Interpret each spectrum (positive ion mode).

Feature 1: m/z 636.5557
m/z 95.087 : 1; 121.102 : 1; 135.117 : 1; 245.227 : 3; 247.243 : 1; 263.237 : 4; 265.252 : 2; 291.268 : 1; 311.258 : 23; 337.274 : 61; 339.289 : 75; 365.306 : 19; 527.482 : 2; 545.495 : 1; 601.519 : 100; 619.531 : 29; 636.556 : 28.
diacylglycerol; DG 18:1_18:2; C39H70O5; [M+NH4]+. Double-bond positions are not determined. tR 7.7 min.
Peak assignments: 636.556: C39H74NO5+ (precursor) | 619.531: C39H71O5+ (loss of NH3) | 601.519: C39H69O4+ (loss of H2O + NH3) | 365.306: C23H41O3+ | 339.289: C21H39O3+ | 337.274: C21H37O3+ | 311.258: C19H35O3+ | 263.237: C18H31O+

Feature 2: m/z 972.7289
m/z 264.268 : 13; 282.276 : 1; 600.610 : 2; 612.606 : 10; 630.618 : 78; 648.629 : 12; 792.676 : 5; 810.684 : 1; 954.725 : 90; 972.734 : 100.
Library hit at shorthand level: Hex2Cer 18:1;O2/24:1 | C54H101NO13 | [M+H]+. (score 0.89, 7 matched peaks). tR 7.7 min.
Peak assignments: 972.734: C54H102NO13+ (precursor) | 954.725: C54H100NO12+ (loss of H2O) | 792.676: C48H90NO7+ (loss of C6H12O6) | 630.618: C42H80NO2+ | 612.606: C42H78NO+ | 600.610: C41H78NO+ | 264.268: C18H34N+

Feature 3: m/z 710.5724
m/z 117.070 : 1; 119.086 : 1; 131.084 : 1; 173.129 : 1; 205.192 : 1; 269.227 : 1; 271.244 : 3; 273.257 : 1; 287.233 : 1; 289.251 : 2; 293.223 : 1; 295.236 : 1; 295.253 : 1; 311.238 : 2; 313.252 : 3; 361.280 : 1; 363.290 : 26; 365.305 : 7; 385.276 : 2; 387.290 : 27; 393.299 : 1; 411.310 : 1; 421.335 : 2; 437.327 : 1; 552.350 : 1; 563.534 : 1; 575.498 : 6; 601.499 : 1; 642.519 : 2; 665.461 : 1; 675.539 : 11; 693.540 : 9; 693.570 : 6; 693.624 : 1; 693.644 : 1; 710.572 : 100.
The ion is C45H76NO5+. Confidence 1.00. tR 7.8 min.
Peak assignments: 710.572: C45H76NO5+ (precursor) | 693.570: C45H75NO4+• | 675.539: C45H71O4+ (loss of H2O + NH3) | 387.290: C25H39O3+ | 365.305: C23H41O3+ | 363.290: C23H39O3+ | 313.252: C22H33O+ | 311.238: C22H31O+ | 289.251: C20H33O+ | 119.086: C9H11+

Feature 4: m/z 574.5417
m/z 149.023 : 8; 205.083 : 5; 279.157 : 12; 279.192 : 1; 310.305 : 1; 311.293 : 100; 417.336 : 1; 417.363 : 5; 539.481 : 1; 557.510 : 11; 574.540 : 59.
Ion C34H72NO5+, likely [M+NH4]+ of C34H68O5; structure open. Likely class: Fatty Acyls. Confidence 0.99. tR 7.8 min.
Peak assignments: 574.540: C34H72NO5+ (precursor) | 557.510: C34H69O5+ (loss of NH3) | 311.293: C20H39O2+
Ranked candidates for C34H68O5 [M+NH4]+: 2-[2-(2-decoxyethoxy)ethoxy]ethyl octadecanoate, CCCCCCCCCCCCCCCCCC(=O)OCCOCCOCCOCCCCCCCCCC 46% | hexadecyl 4-[2-(2-decoxyethoxy)ethoxy]butanoate, CCCCCCCCCCCCCCCCOC(=O)CCCOCCOCCOCCCCCCCCCC 6% | 2-hexyldecyl 4-[2-(2-decoxyethoxy)ethoxy]butanoate, CCCCCCCCCCOCCOCCOCCCC(=O)OCC(CCCCCC)CCCCCCCC 5% | none of these 43%

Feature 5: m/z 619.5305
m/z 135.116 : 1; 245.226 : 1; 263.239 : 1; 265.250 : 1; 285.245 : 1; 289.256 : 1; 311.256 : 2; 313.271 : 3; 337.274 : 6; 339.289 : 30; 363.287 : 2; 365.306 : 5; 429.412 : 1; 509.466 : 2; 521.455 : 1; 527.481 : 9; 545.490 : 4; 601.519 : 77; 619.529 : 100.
The ion is C39H71O5+. Likely class: Glycerolipids. Confidence 1.00. tR 7.8 min.
Peak assignments: 619.529: C39H71O5+ (precursor) | 601.519: C39H69O4+ (loss of H2O) | 545.490: C36H65O3+ (loss of C3H6O2) | 527.481: C36H63O2+ (loss of C3H8O3) | 365.306: C23H41O3+ | 339.289: C21H39O3+ | 337.274: C21H37O3+

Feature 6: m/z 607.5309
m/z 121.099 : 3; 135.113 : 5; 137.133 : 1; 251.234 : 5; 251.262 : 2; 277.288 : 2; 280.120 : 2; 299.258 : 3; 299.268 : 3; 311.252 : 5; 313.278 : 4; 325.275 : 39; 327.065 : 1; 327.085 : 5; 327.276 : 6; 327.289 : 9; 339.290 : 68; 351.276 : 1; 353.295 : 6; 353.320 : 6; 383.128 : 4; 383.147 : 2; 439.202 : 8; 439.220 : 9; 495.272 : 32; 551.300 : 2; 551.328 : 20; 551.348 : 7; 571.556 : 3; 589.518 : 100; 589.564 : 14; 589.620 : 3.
Ion C38H71O5+, likely [M+H]+ of C38H70O5; structure open. Confidence 0.95. tR 7.8 min.
Peak assignments: 589.518: C38H69O4+ (loss of H2O) | 339.290: C21H39O3+ | 327.289: C20H39O3+ | 325.275: C20H37O3+

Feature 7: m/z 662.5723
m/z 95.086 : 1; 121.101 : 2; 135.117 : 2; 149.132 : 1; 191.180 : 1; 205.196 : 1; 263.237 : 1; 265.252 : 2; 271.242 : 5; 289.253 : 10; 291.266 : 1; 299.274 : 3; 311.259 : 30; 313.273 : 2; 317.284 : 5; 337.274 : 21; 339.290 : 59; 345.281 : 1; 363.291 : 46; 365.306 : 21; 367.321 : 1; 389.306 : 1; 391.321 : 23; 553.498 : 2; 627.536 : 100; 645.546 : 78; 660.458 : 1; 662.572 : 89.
[M+NH4]+ of DG 38:4, C41H72O5 (rule-based lipid annotation). tR 7.8 min.
Peak assignments: 662.572: C41H76NO5+ (precursor) | 645.546: C41H73O5+ (loss of NH3) | 627.536: C41H71O4+ (loss of H2O + NH3) | 391.321: C25H43O3+ | 365.306: C23H41O3+ | 363.291: C23H39O3+ | 339.290: C21H39O3+ | 337.274: C21H37O3+ | 317.284: C22H37O+ | 311.259: C19H35O3+ | 289.253: C20H33O+ | 271.242: C20H31+

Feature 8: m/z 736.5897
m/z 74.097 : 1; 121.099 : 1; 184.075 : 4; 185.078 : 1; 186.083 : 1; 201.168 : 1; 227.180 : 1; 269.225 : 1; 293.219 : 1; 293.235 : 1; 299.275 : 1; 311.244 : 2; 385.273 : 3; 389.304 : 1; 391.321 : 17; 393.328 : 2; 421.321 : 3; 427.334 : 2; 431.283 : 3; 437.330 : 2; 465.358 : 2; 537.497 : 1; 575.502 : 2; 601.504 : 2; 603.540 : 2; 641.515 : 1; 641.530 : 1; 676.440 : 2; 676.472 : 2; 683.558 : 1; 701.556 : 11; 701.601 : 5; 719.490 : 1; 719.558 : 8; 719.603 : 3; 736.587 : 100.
Best ion formula, uncertain: C47H78NO5+. Confidence 0.69. tR 7.9 min.
Peak assignments: 736.587: C47H78NO5+ (precursor) | 719.558: C47H75O5+ (loss of NH3) | 683.558: C44H75O5+ (loss of C3H3N) | 641.530: C45H69O2+ (loss of C2H9NO3) | 641.515: C41H69O5+ (loss of C6H9N) | 601.504: C38H67NO4+• | 575.502: C37H67O4+ (loss of C10H11NO) | 465.358: C28H49O5+ | 437.330: C29H43NO2+• | 391.321: C25H43O3+ | 389.304: C25H41O3+ | 385.273: C25H37O3+ | 299.275: C22H35+ | 269.225: C20H29+ | 227.180: C17H23+ | 184.075: C12H10NO+

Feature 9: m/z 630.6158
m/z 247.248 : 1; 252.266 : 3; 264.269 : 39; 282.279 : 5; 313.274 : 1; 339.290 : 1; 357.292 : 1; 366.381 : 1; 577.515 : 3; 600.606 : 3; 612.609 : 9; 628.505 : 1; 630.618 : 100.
The ion is C42H80NO2+. Likely class: Sphingolipids. Confidence 1.00. tR 7.9 min.
Peak assignments: 630.618: C42H80NO2+ (precursor) | 612.609: C42H78NO+ (loss of H2O) | 600.606: C41H78NO+ (loss of CH2O) | 282.279: C18H36NO+ | 264.269: C18H34N+

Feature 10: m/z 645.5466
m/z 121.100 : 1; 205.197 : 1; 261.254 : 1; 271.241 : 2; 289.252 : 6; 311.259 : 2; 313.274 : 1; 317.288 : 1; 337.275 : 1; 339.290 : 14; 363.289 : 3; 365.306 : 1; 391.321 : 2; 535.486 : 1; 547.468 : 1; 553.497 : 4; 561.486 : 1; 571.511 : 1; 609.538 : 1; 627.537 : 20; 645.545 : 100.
Ion C41H73O5+, likely [M+H]+ of C41H72O5; structure open. Confidence 1.00. tR 7.9 min.
Peak assignments: 645.545: C41H73O5+ (precursor) | 627.537: C41H71O4+ (loss of H2O) | 571.511: C38H67O3+ (loss of C3H6O2) | 553.497: C38H65O2+ (loss of C3H8O3) | 547.468: C35H63O4+ (loss of C6H10O) | 535.486: C38H63O+ (loss of C3H10O4) | 391.321: C25H43O3+ | 365.306: C23H41O3+ | 363.289: C23H39O3+ | 339.290: C21H39O3+ | 311.259: C19H35O3+ | 289.252: C20H33O+ | 271.241: C20H31+

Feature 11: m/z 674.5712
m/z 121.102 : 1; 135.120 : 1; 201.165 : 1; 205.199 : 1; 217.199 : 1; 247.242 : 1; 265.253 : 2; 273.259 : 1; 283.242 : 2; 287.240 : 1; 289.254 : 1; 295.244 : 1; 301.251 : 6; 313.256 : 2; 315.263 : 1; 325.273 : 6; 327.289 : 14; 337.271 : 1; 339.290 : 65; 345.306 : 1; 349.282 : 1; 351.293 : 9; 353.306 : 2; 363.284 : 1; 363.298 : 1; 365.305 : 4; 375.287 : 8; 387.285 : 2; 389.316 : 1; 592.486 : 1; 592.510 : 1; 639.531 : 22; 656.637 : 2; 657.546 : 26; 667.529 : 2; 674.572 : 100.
diacylglycerol; DG 18:1_21:4; C42H72O5; [M+NH4]+. tR 7.9 min.
Peak assignments: 674.572: C42H76NO5+ (precursor) | 657.546: C42H73O5+ (loss of NH3) | 639.531: C42H71O4+ (loss of H2O + NH3) | 375.287: C24H39O3+ | 365.305: C23H41O3+ | 351.293: C25H37N+• | 339.290: C21H39O3+ | 327.289: C20H39O3+ | 325.273: C20H37O3+ | 301.251: C21H33O+

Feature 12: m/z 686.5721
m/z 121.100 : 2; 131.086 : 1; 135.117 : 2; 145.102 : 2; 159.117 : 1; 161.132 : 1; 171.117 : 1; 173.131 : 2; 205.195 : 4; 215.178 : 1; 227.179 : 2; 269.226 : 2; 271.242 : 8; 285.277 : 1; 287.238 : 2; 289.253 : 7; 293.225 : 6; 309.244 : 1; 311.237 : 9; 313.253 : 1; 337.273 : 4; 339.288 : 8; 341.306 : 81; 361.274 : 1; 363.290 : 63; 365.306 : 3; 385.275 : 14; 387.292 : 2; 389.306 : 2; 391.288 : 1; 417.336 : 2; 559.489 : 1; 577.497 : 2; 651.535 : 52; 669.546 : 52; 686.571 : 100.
DG 40:6, C43H72O5, [M+NH4]+; diacylglycerol by its class-specific fragments. tR 7.9 min.
Peak assignments: 686.571: C43H76NO5+ (precursor) | 669.546: C43H73O5+ (loss of NH3) | 651.535: C43H71O4+ (loss of H2O + NH3) | 385.275: C25H37O3+ | 365.306: C23H41O3+ | 363.290: C23H39O3+ | 341.306: C21H41O3+ | 339.288: C21H39O3+ | 337.273: C21H37O3+ | 311.237: C22H31O+ | 293.225: C22H29+ | 289.253: C20H33O+ | 271.242: C20H31+ | 205.195: C15H25+

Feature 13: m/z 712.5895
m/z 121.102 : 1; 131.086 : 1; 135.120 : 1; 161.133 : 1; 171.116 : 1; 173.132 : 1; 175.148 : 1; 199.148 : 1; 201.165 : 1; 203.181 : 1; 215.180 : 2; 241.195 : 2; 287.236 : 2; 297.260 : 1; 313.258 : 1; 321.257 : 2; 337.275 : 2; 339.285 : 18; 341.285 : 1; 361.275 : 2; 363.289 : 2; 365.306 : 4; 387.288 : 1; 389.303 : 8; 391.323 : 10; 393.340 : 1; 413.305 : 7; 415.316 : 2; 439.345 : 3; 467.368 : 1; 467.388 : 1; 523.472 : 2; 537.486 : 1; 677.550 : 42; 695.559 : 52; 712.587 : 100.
Ion C45H78NO5+, likely [M+NH4]+ of C45H74O5; structure open. Confidence 0.96. tR 7.9 min.
Peak assignments: 712.587: C45H78NO5+ (precursor) | 695.559: C45H75O5+ (loss of NH3) | 677.550: C45H73O4+ (loss of H2O + NH3) | 413.305: C27H41O3+ | 391.323: C28H41N+• | 389.303: C25H41O3+ | 365.306: C23H41O3+ | 361.275: C23H37O3+ | 321.257: C24H33+

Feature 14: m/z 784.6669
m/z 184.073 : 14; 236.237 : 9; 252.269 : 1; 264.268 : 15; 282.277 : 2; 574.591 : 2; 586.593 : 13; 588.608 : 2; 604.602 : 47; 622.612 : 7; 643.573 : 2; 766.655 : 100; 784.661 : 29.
Ion C46H90NO8+, likely [M+H]+ of C46H89NO8; structure open. Likely class: Sphingolipids. Confidence 1.00. tR 7.9 min.
Peak assignments: 784.661: C46H90NO8+ (precursor) | 766.655: C46H88NO7+ (loss of H2O) | 622.612: C40H80NO3+ (loss of C6H10O5) | 604.602: C40H78NO2+ (loss of C6H12O6) | 586.593: C40H76NO+ (loss of C6H14O7) | 264.268: C18H34N+ | 236.237: C16H30N+ | 184.073: C9H12O4+•

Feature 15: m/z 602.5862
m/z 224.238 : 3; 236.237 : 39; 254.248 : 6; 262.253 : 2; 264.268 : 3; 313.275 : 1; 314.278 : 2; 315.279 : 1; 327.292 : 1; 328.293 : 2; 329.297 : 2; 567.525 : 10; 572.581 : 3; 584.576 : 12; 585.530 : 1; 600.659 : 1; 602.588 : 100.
The ion is C40H76NO2+. Confidence 0.99. tR 8.0 min.
Peak assignments: 602.588: C40H76NO2+ (precursor) | 584.576: C40H74NO+ (loss of H2O) | 264.268: C18H34N+ | 262.253: C18H32N+ | 254.248: C16H32NO+ | 236.237: C16H30N+ | 224.238: C15H30N+

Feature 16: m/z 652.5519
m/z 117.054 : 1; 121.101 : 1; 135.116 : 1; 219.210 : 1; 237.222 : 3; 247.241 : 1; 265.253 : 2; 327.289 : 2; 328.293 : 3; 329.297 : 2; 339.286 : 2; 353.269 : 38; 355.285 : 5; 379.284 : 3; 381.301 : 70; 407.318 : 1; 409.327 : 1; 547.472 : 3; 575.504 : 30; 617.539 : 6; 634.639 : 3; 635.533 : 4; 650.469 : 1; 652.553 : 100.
Ion C39H74NO6+, likely [M+NH4]+ of C39H70O6; structure open. Confidence 0.91. tR 8.1 min.
Peak assignments: 652.553: C39H74NO6+ (precursor) | 575.504: C37H67O4+ (loss of C2H7NO2) | 547.472: C35H63O4+ (loss of C4H11NO2) | 381.301: C23H41O4+ | 379.284: C23H39O4+ | 355.285: C21H39O4+ | 353.269: C21H37O4+ | 237.222: C16H29O+

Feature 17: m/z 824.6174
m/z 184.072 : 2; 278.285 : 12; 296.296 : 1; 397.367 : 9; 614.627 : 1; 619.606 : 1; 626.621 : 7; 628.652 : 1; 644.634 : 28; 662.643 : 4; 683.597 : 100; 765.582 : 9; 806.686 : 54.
Lipid: PE 42:4 (C47H86NO8P, [M+H]+). tR 8.1 min.
Peak assignments: 765.582: C45H82O7P+ (loss of C2H5NO) | 683.597: C45H79O4+ (loss of C2H8NO4P) | 662.643: C43H84NO3+ (loss of C4H3O5P) | 644.634: C43H82NO2+ (loss of C4H5O6P) | 626.621: C43H80NO+ (loss of C4H7O7P) | 397.367: C25H49O3+ | 278.285: C19H36N+

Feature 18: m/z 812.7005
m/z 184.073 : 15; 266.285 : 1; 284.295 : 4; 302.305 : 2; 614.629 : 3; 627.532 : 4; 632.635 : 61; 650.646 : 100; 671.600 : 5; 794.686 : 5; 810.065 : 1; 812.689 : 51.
Ion C48H94NO8+, likely [M+H]+ of C48H93NO8; structure open. Likely class: Sphingolipids. Confidence 0.98. tR 8.1 min.
Peak assignments: 812.689: C48H94NO8+ (precursor) | 794.686: C48H92NO7+ (loss of H2O) | 650.646: C42H84NO3+ (loss of C6H10O5) | 632.635: C42H82NO2+ (loss of C6H12O6) | 184.073: C9H12O4+•

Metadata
Organism: Homo sapiens
Sample: genotype: vector control; dose: 200 µM oleate for 24 h; medium: delipidated serum DMEM; material: HuH-7_Lok liver cell line cells; strain: HuH-7_Lok; treatment: BSA-oleate
Project: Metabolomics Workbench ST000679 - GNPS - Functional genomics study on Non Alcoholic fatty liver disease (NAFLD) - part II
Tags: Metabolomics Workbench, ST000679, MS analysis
